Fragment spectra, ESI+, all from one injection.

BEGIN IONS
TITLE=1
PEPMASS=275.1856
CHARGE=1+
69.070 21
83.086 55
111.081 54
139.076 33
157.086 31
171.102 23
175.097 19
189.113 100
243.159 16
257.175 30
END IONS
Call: C14H27O5+; most likely C14H26O5 as [M+H]+. No structure assigned. (p = 1.00). It comes off at 255 s.
Chance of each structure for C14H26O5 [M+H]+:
- neopentyl glycol azelate, CC(C)(CO)COC(=O)CCCCCCCC(=O)O: 0.08
- COC(=O)CCCCCCC(=O)OCC(C)(C)CO (in silico): 0.05
- something else: 0.87
Peak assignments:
- m/z 257.175 C14H25O4+
- m/z 243.159 C13H23O4+
- m/z 189.113 C9H17O4+
- m/z 175.097 C8H15O4+
- m/z 171.102 C9H15O3+
- m/z 157.086 C8H13O3+
- m/z 139.076 C8H11O2+
- m/z 111.081 C7H11O+
- m/z 83.086 C6H11+
- m/z 69.070 C5H9+

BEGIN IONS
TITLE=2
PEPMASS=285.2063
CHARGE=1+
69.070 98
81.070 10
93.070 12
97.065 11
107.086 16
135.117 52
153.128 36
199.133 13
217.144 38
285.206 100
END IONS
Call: The ion is C16H29O4+. (p = 0.99). It comes off at 265 s.
Peak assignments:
- m/z 285.206 C16H29O4+ (precursor)
- m/z 217.144 C11H21O4+
- m/z 199.133 C11H19O3+
- m/z 153.128 C10H17O+
- m/z 135.117 C10H15+
- m/z 107.086 C8H11+
- m/z 97.065 C6H9O+
- m/z 93.070 C7H9+
- m/z 81.070 C6H9+
- m/z 69.070 C5H9+

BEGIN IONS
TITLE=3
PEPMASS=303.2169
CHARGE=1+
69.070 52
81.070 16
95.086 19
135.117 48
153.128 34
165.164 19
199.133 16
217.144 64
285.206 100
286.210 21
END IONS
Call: C16H31O5+; most likely C16H30O5 as [M+H]+. No structure assigned. (p = 0.98). It comes off at 266 s.
Chance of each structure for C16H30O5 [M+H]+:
- CC(C)(CO)COC(=O)CCCCCCCCCC(=O)O (in silico): 0.18
- something else: 0.82
Peak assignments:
- m/z 285.206 C16H29O4+
- m/z 217.144 C11H21O4+
- m/z 199.133 C11H19O3+
- m/z 165.164 C12H21+
- m/z 153.128 C10H17O+
- m/z 135.117 C10H15+
- m/z 95.086 C7H11+
- m/z 81.070 C6H9+
- m/z 69.070 C5H9+

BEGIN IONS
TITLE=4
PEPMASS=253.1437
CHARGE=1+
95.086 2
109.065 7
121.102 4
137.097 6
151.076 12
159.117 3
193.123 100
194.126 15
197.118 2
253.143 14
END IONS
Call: The ion is C14H21O4+. (p = 0.99). It comes off at 262 s.
Peak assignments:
- m/z 253.143 C14H21O4+ (precursor)
- m/z 193.123 C12H17O2+
- m/z 151.076 C9H11O2+
- m/z 137.097 C9H13O+
- m/z 109.065 C7H9O+

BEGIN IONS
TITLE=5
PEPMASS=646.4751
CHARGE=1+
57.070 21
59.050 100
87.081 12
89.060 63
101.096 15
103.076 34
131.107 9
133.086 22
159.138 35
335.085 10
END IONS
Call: C31H68NO12+; most likely C31H64O12 as [M+NH4]+. No structure assigned. (p = 0.98). It comes off at 271 s.
Peak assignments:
- m/z 159.138 C9H19O2+
- m/z 133.086 C6H13O3+
- m/z 131.107 C7H15O2+
- m/z 103.076 C5H11O2+
- m/z 101.096 C6H13O+
- m/z 89.060 C4H9O2+
- m/z 87.081 C5H11O+
- m/z 59.050 C3H7O+
- m/z 57.070 C4H9+

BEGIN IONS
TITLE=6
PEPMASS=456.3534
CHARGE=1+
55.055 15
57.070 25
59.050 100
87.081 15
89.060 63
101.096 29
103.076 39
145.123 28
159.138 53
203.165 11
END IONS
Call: C22H50NO8+; most likely C22H46O8 as [M+NH4]+. No structure assigned. (p = 0.97). It comes off at 258 s.
Peak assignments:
- m/z 203.165 C11H23O3+
- m/z 159.138 C9H19O2+
- m/z 145.123 C8H17O2+
- m/z 103.076 C5H11O2+
- m/z 101.096 C6H13O+
- m/z 89.060 C4H9O2+
- m/z 87.081 C5H11O+
- m/z 59.050 C3H7O+
- m/z 57.070 C4H9+
- m/z 55.055 C4H7+

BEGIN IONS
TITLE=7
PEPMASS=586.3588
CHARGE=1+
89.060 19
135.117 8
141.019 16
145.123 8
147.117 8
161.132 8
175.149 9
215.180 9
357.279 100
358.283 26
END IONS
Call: C30H52NO10+; most likely C30H48O10 as [M+NH4]+. No structure assigned. (p = 0.97). It comes off at 253 s.
Chance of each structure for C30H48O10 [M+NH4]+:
- CC(CCC(=O)O)C1CCC2C3C(O)CC4CC(OC5OC(C(=O)O)C(O)C(O)C5O)CCC4(C)C3CCC12C: 0.14
- chenodeoxycholoyl-24-O-(beta-glucuronate), CC(CCC(=O)OC1OC(C(=O)O)C(O)C(O)C1O)C1CCC2C3C(O)CC4CC(O)CCC4(C)C3CCC12C: 0.11
- hyodeoxycholate 6-O-(beta-glucuronate), CC(CCC(=O)O)C1CCC2C3CC(OC4OC(C(=O)O)C(O)C(O)C4O)C4CC(O)CCC4(C)C3CCC12C: 0.06
- deoxycholic acid 3-glucuronide, CC(CCC(=O)O)C1CCC2C3CCC4CC(OC5OC(C(=O)O)C(O)C(O)C5O)CCC4(C)C3CC(O)C12C: 0.05
- something else: 0.64
Peak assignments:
- m/z 357.279 C24H37O2+
- m/z 215.180 C16H23+
- m/z 175.149 C13H19+
- m/z 161.132 C12H17+
- m/z 147.117 C11H15+
- m/z 145.123 C8H17O2+
- m/z 141.019 C6H5O4+
- m/z 135.117 C10H15+
- m/z 89.060 C4H9O2+

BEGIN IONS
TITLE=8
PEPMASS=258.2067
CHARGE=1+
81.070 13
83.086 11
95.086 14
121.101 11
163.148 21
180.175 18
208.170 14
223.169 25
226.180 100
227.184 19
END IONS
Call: The ion is C14H28NO3+. (p = 1.00). It comes off at 267 s.
Peak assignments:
- m/z 226.180 C13H24NO2+
- m/z 223.169 C14H23O2+
- m/z 208.170 C13H22NO+
- m/z 180.175 C12H22N+
- m/z 163.148 C12H19+
- m/z 121.101 C9H13+
- m/z 95.086 C7H11+
- m/z 83.086 C6H11+
- m/z 81.070 C6H9+

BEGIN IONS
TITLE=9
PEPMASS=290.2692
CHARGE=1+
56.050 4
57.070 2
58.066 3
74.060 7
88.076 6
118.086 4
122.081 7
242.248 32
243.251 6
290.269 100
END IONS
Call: The ion is C16H36NO3+. Likely class: Organonitrogen compounds. (p = 0.99). It comes off at 264 s.
Peak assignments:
- m/z 290.269 C16H36NO3+ (precursor)
- m/z 242.248 C15H32NO+
- m/z 122.081 C4H12NO3+
- m/z 118.086 C5H12NO2+
- m/z 88.076 C4H10NO+
- m/z 74.060 C3H8NO+
- m/z 58.066 C3H8N+
- m/z 57.070 C4H9+
- m/z 56.050 C3H6N+

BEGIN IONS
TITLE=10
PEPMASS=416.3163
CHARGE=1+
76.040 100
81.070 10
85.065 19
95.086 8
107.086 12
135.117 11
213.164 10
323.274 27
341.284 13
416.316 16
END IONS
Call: The ion is C26H42NO3+. (p = 1.00). It comes off at 258 s.
Peak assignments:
- m/z 416.316 C26H42NO3+ (precursor)
- m/z 341.284 C24H37O+
- m/z 323.274 C24H35+
- m/z 213.164 C16H21+
- m/z 135.117 C10H15+
- m/z 107.086 C8H11+
- m/z 95.086 C7H11+
- m/z 85.065 C5H9O+
- m/z 81.070 C6H9+
- m/z 76.040 C2H6NO2+

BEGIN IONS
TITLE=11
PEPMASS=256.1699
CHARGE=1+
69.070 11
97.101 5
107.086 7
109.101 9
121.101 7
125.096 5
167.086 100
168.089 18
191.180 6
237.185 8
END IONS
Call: The ion is C17H22NO+. Likely class: Benzene and substituted derivatives. (p = 1.00). It comes off at 271 s.
Peak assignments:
- m/z 167.086 C13H11+
- m/z 125.096 C8H13O+
- m/z 121.101 C9H13+
- m/z 109.101 C8H13+
- m/z 107.086 C8H11+
- m/z 97.101 C7H13+
- m/z 69.070 C5H9+

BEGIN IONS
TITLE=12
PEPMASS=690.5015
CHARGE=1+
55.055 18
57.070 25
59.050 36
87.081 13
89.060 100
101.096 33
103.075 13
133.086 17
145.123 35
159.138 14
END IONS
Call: C33H72NO13+; most likely C33H68O13 as [M+NH4]+. No structure assigned. (p = 0.98). It comes off at 267 s.
Peak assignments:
- m/z 159.138 C9H19O2+
- m/z 145.123 C8H17O2+
- m/z 133.086 C6H13O3+
- m/z 103.075 C5H11O2+
- m/z 101.096 C6H13O+
- m/z 89.060 C4H9O2+
- m/z 87.081 C5H11O+
- m/z 59.050 C3H7O+
- m/z 57.070 C4H9+
- m/z 55.055 C4H7+

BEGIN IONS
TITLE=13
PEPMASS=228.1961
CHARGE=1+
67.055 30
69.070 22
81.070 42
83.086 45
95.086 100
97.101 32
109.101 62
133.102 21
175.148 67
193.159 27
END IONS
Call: The ion is C13H26NO2+. (p = 1.00). It comes off at 251 s.
Peak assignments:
- m/z 193.159 C13H21O+
- m/z 175.148 C13H19+
- m/z 133.102 C10H13+
- m/z 109.101 C8H13+
- m/z 97.101 C7H13+
- m/z 95.086 C7H11+
- m/z 83.086 C6H11+
- m/z 81.070 C6H9+
- m/z 69.070 C5H9+
- m/z 67.055 C5H7+

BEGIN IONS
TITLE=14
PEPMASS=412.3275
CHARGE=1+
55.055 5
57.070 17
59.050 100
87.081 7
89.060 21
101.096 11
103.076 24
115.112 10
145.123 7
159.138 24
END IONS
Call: C20H46NO7+; most likely C20H42O7 as [M+NH4]+. No structure assigned. (p = 0.96). It comes off at 260 s.
Peak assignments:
- m/z 159.138 C9H19O2+
- m/z 145.123 C8H17O2+
- m/z 115.112 C7H15O+
- m/z 103.076 C5H11O2+
- m/z 101.096 C6H13O+
- m/z 89.060 C4H9O2+
- m/z 87.081 C5H11O+
- m/z 59.050 C3H7O+
- m/z 57.070 C4H9+
- m/z 55.055 C4H7+

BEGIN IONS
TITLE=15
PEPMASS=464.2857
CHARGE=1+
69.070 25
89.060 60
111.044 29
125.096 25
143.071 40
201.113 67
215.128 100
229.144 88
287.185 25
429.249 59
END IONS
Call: C22H42NO9+; most likely C22H38O9 as [M+NH4]+. No structure assigned. (p = 0.92). It comes off at 261 s.
Peak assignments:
- m/z 429.249 C22H37O8+
- m/z 287.185 C15H27O5+
- m/z 229.144 C12H21O4+
- m/z 215.128 C11H19O4+
- m/z 201.113 C10H17O4+
- m/z 143.071 C7H11O3+
- m/z 125.096 C8H13O+
- m/z 111.044 C6H7O2+
- m/z 89.060 C4H9O2+
- m/z 69.070 C5H9+

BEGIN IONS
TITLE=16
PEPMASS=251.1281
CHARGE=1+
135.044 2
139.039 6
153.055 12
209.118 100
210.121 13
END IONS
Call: The ion is C14H19O4+. (p = 1.00). It comes off at 270 s.
Chance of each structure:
- CCCCCc1oc(CCC(=O)O)c(C(=O)O)c1C as [M+H-H2O]+: 0.12
- (7-methoxy-2,2-dimethyl-3,4-dihydrochromen-6-yl) acetate, COc1cc2c(cc1OC(C)=O)CCC(C)(C)O2 as [M+H]+: 0.10
- something else: 0.78
Peak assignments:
- m/z 209.118 C12H17O3+
- m/z 153.055 C8H9O3+
- m/z 139.039 C7H7O3+

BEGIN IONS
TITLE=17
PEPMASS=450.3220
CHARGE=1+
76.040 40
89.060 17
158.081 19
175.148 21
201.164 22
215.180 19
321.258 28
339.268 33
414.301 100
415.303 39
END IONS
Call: [M+H]+ of C26H43NO5: Glycoursodeoxycholic acid, CC(CCC(=O)NCC(=O)O)C1CCC2C3C(O)CC4CC(O)CCC4(C)C3CCC12C, or an isomer much like it. Likely class: Steroids and steroid derivatives. (p = 0.99). It comes off at 260 s.
Chance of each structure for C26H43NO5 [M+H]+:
- Glycoursodeoxycholic acid, CC(CCC(=O)NCC(=O)O)C1CCC2C3C(O)CC4CC(O)CCC4(C)C3CCC12C: 0.40
- glycodeoxycholic acid, CC(CCC(=O)NCC(=O)O)C1CCC2C3CCC4CC(O)CCC4(C)C3CC(O)C12C: 0.06
- Glycohyodeoxycholic acid, CC(CCC(=O)NCC(=O)O)C1CCC2C3CC(O)C4CC(O)CCC4(C)C3CCC12C: 0.05
- something else: 0.49
Peak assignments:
- m/z 414.301 C26H40NO3+
- m/z 339.268 C24H35O+
- m/z 321.258 C24H33+
- m/z 215.180 C16H23+
- m/z 201.164 C15H21+
- m/z 175.148 C13H19+
- m/z 158.081 C7H12NO3+
- m/z 76.040 C2H6NO2+

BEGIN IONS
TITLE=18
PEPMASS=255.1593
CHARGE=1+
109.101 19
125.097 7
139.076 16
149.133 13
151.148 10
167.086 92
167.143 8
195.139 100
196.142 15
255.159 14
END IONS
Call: The ion is C14H23O4+. (p = 0.97). It comes off at 252 s.
Peak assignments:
- m/z 255.159 C14H23O4+ (precursor)
- m/z 195.139 C12H19O2+
- m/z 167.143 C11H19O+
- m/z 167.086 C13H11+
- m/z 151.148 C11H19+
- m/z 149.133 C11H17+
- m/z 139.076 C8H11O2+
- m/z 125.097 C8H13O+
- m/z 109.101 C8H13+

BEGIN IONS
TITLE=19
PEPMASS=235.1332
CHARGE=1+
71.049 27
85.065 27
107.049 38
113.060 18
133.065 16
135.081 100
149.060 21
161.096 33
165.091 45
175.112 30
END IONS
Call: The ion is C14H19O3+. (p = 0.99). It comes off at 266 s.
Peak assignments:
- m/z 175.112 C12H15O+
- m/z 165.091 C10H13O2+
- m/z 161.096 C11H13O+
- m/z 149.060 C9H9O2+
- m/z 135.081 C9H11O+
- m/z 133.065 C9H9O+
- m/z 113.060 C6H9O2+
- m/z 107.049 C7H7O+
- m/z 85.065 C5H9O+
- m/z 71.049 C4H7O+

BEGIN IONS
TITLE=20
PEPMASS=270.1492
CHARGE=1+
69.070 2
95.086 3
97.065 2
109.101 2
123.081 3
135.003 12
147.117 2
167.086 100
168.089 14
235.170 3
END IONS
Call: The ion is C17H20NO2+. (p = 0.94). It comes off at 263 s.
Chance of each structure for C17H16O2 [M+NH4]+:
- benzhydryl 2-methylprop-2-enoate, C=C(C)C(=O)OC(c1ccccc1)c1ccccc1: 0.17
- benzhydryl cyclopropanecarboxylate, O=C(OC(c1ccccc1)c1ccccc1)C1CC1: 0.05
- (4-phenylphenyl)methyl 2-methylprop-2-enoate, C=C(C)C(=O)OCc1ccc(-c2ccccc2)cc1: 0.05
- benzhydryl (Z)-but-2-enoate, CC=CC(=O)OC(c1ccccc1)c1ccccc1: 0.05
- (4-phenylphenyl)methyl but-2-enoate, CC=CC(=O)OCc1ccc(-c2ccccc2)cc1: 0.04
- something else: 0.64
Peak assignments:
- m/z 167.086 C13H11+

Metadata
Organism or sample type: Homo sapiens
Instrument: Q Exactive
Study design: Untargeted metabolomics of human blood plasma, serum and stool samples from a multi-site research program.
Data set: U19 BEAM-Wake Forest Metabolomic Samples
